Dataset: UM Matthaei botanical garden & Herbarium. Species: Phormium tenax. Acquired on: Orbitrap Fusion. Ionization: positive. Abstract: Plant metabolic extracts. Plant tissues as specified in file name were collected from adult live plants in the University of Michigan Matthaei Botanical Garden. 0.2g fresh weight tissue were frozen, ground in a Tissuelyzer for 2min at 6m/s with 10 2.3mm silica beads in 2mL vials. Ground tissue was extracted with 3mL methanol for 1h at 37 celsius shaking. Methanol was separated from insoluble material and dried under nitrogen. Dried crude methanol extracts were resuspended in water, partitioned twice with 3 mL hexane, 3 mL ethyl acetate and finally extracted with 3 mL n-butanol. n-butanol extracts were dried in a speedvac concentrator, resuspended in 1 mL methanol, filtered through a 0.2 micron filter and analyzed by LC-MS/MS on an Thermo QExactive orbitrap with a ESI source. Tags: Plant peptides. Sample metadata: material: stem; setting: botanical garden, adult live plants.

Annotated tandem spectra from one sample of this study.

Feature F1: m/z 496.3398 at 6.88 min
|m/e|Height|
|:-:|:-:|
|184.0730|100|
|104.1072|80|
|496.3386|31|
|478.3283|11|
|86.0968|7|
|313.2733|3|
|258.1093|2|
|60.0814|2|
Level 3: LPC 16:0 | C24H50NO7P | [M+H]+.
Fragment ions: 86.0968 C5H12N+ | 104.1072 C5H14NO+ | 184.0730 C5H15NO4P+ | 478.3283 C24H49NO6P+ (H2O lost) | 496.3386 precursor

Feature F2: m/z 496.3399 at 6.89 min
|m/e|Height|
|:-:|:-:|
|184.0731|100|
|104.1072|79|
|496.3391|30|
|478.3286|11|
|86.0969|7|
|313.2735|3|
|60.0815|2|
LPC 16:0, C24H50NO7P, [M+H]+; lysophosphatidylcholine by its class-specific fragments.
Fragment ions: 86.0969 C5H12N+ | 104.1072 C5H14NO+ | 184.0731 C5H15NO4P+ | 478.3286 C24H49NO6P+ (H2O lost) | 496.3391 precursor

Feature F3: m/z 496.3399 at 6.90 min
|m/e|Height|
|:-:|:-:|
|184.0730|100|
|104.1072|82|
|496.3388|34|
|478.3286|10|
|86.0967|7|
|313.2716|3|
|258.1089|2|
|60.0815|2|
[M+H]+ of LPC 16:0, C24H50NO7P (rule-based lipid annotation).
Fragment ions: 86.0967 C5H12N+ | 104.1072 C5H14NO+ | 184.0730 C5H15NO4P+ | 478.3286 C24H49NO6P+ (H2O lost) | 496.3388 precursor

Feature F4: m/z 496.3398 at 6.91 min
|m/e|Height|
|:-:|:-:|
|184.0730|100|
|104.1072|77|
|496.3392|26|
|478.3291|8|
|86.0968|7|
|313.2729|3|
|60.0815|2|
Level 3: LPC 16:0 | C24H50NO7P | [M+H]+.
Fragment ions: 86.0968 C5H12N+ | 104.1072 C5H14NO+ | 184.0730 C5H15NO4P+ | 478.3291 C24H49NO6P+ (H2O lost) | 496.3392 precursor

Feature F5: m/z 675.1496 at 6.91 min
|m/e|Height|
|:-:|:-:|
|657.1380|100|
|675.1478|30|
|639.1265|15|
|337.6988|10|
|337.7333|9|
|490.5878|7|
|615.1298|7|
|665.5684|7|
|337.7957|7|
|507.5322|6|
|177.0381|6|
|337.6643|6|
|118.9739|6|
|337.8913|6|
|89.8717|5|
No annotation.

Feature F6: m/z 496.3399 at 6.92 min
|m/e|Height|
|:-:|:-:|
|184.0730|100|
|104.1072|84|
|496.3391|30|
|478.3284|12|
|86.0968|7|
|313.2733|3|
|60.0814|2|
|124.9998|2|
lysophosphatidylcholine; LPC 16:0; C24H50NO7P; [M+H]+.
Fragment ions: 86.0968 C5H12N+ | 104.1072 C5H14NO+ | 184.0730 C5H15NO4P+ | 478.3284 C24H49NO6P+ (H2O lost) | 496.3391 precursor

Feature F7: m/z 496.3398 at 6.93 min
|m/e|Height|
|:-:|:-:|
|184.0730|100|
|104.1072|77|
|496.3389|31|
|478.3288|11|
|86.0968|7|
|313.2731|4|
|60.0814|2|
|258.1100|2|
LPC 16:0, C24H50NO7P, [M+H]+; lysophosphatidylcholine by its class-specific fragments. The spectrum gives chain length, not branching or attachment site.
Fragment ions: 86.0968 C5H12N+ | 104.1072 C5H14NO+ | 184.0730 C5H15NO4P+ | 478.3288 C24H49NO6P+ (H2O lost) | 496.3389 precursor

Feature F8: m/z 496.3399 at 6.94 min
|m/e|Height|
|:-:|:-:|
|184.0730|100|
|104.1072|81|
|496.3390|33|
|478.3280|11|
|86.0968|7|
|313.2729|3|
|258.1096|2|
Lipid: LPC 16:0 (C24H50NO7P, [M+H]+).
Fragment ions: 86.0968 C5H12N+ | 104.1072 C5H14NO+ | 184.0730 C5H15NO4P+ | 478.3280 C24H49NO6P+ (H2O lost) | 496.3390 precursor

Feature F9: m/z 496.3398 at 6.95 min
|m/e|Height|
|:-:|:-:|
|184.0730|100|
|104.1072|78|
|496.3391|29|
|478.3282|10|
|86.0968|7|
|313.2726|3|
[M+H]+ of LPC 16:0, C24H50NO7P (rule-based lipid annotation).
Fragment ions: 86.0968 C5H12N+ | 104.1072 C5H14NO+ | 184.0730 C5H15NO4P+ | 478.3282 C24H49NO6P+ (H2O lost) | 496.3391 precursor

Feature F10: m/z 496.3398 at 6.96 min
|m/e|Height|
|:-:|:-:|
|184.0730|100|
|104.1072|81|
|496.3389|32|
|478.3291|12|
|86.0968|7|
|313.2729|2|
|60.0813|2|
[M+H]+ of LPC 16:0, C24H50NO7P (rule-based lipid annotation).
Fragment ions: 86.0968 C5H12N+ | 104.1072 C5H14NO+ | 184.0730 C5H15NO4P+ | 478.3291 C24H49NO6P+ (H2O lost) | 496.3389 precursor

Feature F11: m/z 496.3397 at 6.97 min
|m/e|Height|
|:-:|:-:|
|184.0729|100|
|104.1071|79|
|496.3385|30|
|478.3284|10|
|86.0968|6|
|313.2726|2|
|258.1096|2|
[M+H]+ of LPC 16:0, C24H50NO7P (rule-based lipid annotation).
Fragment ions: 86.0968 C5H12N+ | 104.1071 C5H14NO+ | 184.0729 C5H15NO4P+ | 478.3284 C24H49NO6P+ (H2O lost) | 496.3385 precursor

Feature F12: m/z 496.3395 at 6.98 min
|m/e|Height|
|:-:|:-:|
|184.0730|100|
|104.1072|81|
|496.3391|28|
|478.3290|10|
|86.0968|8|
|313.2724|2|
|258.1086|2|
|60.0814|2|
[M+H]+ of LPC 16:0, C24H50NO7P (rule-based lipid annotation).
Fragment ions: 86.0968 C5H12N+ | 104.1072 C5H14NO+ | 184.0730 C5H15NO4P+ | 478.3290 C24H49NO6P+ (H2O lost) | 496.3391 precursor

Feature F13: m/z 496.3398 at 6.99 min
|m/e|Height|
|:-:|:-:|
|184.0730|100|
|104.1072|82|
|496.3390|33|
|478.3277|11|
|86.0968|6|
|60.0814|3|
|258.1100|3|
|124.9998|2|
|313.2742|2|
Level 3: LPC 16:0 | C24H50NO7P | [M+H]+.
Fragment ions: 86.0968 C5H12N+ | 104.1072 C5H14NO+ | 184.0730 C5H15NO4P+ | 478.3277 C24H49NO6P+ (H2O lost) | 496.3390 precursor

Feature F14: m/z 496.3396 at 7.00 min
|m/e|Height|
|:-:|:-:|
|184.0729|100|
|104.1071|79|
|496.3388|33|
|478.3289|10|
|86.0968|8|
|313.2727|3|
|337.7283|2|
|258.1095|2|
LPC 16:0, C24H50NO7P, [M+H]+; lysophosphatidylcholine by its class-specific fragments.
Fragment ions: 86.0968 C5H12N+ | 104.1071 C5H14NO+ | 184.0729 C5H15NO4P+ | 478.3289 C24H49NO6P+ (H2O lost) | 496.3388 precursor

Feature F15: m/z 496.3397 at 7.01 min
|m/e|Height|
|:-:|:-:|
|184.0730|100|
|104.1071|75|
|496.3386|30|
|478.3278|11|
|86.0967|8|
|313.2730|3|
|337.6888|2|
Level 3: LPC 16:0 | C24H50NO7P | [M+H]+.
Fragment ions: 86.0967 C5H12N+ | 104.1071 C5H14NO+ | 184.0730 C5H15NO4P+ | 478.3278 C24H49NO6P+ (H2O lost) | 496.3386 precursor

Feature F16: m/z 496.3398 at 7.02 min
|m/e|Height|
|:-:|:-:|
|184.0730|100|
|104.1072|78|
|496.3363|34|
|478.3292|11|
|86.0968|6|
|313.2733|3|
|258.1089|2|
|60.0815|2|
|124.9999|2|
LPC 16:0, C24H50NO7P, [M+H]+; lysophosphatidylcholine by its class-specific fragments.
Fragment ions: 86.0968 C5H12N+ | 104.1072 C5H14NO+ | 184.0730 C5H15NO4P+ | 478.3292 C24H49NO6P+ (H2O lost) | 496.3363 precursor

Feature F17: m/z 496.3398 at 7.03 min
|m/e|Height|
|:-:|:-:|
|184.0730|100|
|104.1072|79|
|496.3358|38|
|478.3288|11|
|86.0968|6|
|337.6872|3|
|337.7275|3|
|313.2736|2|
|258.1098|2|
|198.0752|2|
LPC 16:0, C24H50NO7P, [M+H]+; lysophosphatidylcholine by its class-specific fragments.
Fragment ions: 86.0968 C5H12N+ | 104.1072 C5H14NO+ | 184.0730 C5H15NO4P+ | 478.3288 C24H49NO6P+ (H2O lost) | 496.3358 precursor

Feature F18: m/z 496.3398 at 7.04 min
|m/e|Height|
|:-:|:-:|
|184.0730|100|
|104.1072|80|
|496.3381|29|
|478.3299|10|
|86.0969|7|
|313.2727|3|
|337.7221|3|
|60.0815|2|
LPC 16:0, C24H50NO7P, [M+H]+; lysophosphatidylcholine by its class-specific fragments.
Fragment ions: 86.0969 C5H12N+ | 104.1072 C5H14NO+ | 184.0730 C5H15NO4P+ | 478.3299 C24H49NO6P+ (H2O lost) | 496.3381 precursor

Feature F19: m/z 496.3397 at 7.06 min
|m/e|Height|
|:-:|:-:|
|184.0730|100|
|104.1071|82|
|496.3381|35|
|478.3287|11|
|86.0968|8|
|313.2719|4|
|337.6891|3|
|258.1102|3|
Fragments are those of a lysophosphatidylcholine. Mass fits LPC 16:0, C24H50NO7P, as [M+H]+.
Fragment ions: 86.0968 C5H12N+ | 104.1071 C5H14NO+ | 184.0730 C5H15NO4P+ | 478.3287 C24H49NO6P+ (H2O lost) | 496.3381 precursor

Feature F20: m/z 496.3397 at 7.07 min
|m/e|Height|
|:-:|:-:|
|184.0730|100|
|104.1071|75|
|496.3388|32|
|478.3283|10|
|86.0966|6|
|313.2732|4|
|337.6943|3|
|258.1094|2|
lysophosphatidylcholine; LPC 16:0; C24H50NO7P; [M+H]+.
Fragment ions: 86.0966 C5H12N+ | 104.1071 C5H14NO+ | 184.0730 C5H15NO4P+ | 478.3283 C24H49NO6P+ (H2O lost) | 496.3388 precursor

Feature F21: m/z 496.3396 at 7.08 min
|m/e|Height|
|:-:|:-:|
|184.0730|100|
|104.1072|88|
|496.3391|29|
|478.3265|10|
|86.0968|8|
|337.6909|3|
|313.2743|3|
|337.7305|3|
Fragments are those of a lysophosphatidylcholine. Mass fits LPC 16:0, C24H50NO7P, as [M+H]+.
Fragment ions: 86.0968 C5H12N+ | 104.1072 C5H14NO+ | 184.0730 C5H15NO4P+ | 496.3391 precursor

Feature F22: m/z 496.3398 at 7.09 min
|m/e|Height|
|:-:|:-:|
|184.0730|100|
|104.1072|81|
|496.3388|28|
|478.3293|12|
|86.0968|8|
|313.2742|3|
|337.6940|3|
lysophosphatidylcholine; LPC 16:0; C24H50NO7P; [M+H]+.
Fragment ions: 86.0968 C5H12N+ | 104.1072 C5H14NO+ | 184.0730 C5H15NO4P+ | 478.3293 C24H49NO6P+ (H2O lost) | 496.3388 precursor

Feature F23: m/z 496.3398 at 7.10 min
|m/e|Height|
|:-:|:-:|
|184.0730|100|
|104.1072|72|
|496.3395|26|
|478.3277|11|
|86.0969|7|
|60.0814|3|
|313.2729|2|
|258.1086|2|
Level 3: LPC 16:0 | C24H50NO7P | [M+H]+.
Fragment ions: 86.0969 C5H12N+ | 104.1072 C5H14NO+ | 184.0730 C5H15NO4P+ | 478.3277 C24H49NO6P+ (H2O lost) | 496.3395 precursor

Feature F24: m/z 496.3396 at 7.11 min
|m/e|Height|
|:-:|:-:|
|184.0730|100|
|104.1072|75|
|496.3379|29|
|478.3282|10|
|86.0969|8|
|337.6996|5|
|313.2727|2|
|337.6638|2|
lysophosphatidylcholine; LPC 16:0; C24H50NO7P; [M+H]+.
Fragment ions: 86.0969 C5H12N+ | 104.1072 C5H14NO+ | 184.0730 C5H15NO4P+ | 478.3282 C24H49NO6P+ (H2O lost) | 496.3379 precursor

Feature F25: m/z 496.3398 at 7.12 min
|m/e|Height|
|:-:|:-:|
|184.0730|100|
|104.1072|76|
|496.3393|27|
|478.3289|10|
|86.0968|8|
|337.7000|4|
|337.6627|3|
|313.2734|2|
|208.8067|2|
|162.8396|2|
Fragments are those of a lysophosphatidylcholine. Mass fits LPC 16:0, C24H50NO7P, as [M+H]+.
Fragment ions: 86.0968 C5H12N+ | 104.1072 C5H14NO+ | 184.0730 C5H15NO4P+ | 478.3289 C24H49NO6P+ (H2O lost) | 496.3393 precursor

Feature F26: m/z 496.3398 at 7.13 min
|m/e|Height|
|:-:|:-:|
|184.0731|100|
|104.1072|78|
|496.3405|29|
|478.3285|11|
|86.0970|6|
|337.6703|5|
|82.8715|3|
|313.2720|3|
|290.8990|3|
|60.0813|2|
Fragments are those of a lysophosphatidylcholine. Mass fits LPC 16:0, C24H50NO7P, as [M+H]+.
Fragment ions: 86.0970 C5H12N+ | 104.1072 C5H14NO+ | 184.0731 C5H15NO4P+ | 478.3285 C24H49NO6P+ (H2O lost) | 496.3405 precursor

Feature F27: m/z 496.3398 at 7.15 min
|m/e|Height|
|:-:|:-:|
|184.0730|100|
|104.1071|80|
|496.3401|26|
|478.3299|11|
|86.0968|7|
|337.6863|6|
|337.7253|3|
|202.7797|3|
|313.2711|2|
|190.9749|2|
[M+H]+ of LPC 16:0, C24H50NO7P (rule-based lipid annotation). Branching and the place of the chain on the backbone are not determined.
Fragment ions: 86.0968 C5H12N+ | 104.1071 C5H14NO+ | 184.0730 C5H15NO4P+ | 478.3299 C24H49NO6P+ (H2O lost) | 496.3401 precursor

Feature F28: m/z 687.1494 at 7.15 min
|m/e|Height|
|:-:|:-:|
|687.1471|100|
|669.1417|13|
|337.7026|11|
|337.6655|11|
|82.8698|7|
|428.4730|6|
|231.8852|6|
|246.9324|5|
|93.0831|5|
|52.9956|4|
Not annotated.

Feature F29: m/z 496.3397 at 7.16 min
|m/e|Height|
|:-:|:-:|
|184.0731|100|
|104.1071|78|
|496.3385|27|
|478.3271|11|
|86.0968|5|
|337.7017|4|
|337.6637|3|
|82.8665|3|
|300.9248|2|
Fragments are those of a lysophosphatidylcholine. Mass fits LPC 16:0, C24H50NO7P, as [M+H]+.
Fragment ions: 86.0968 C5H12N+ | 104.1071 C5H14NO+ | 184.0731 C5H15NO4P+ | 496.3385 precursor
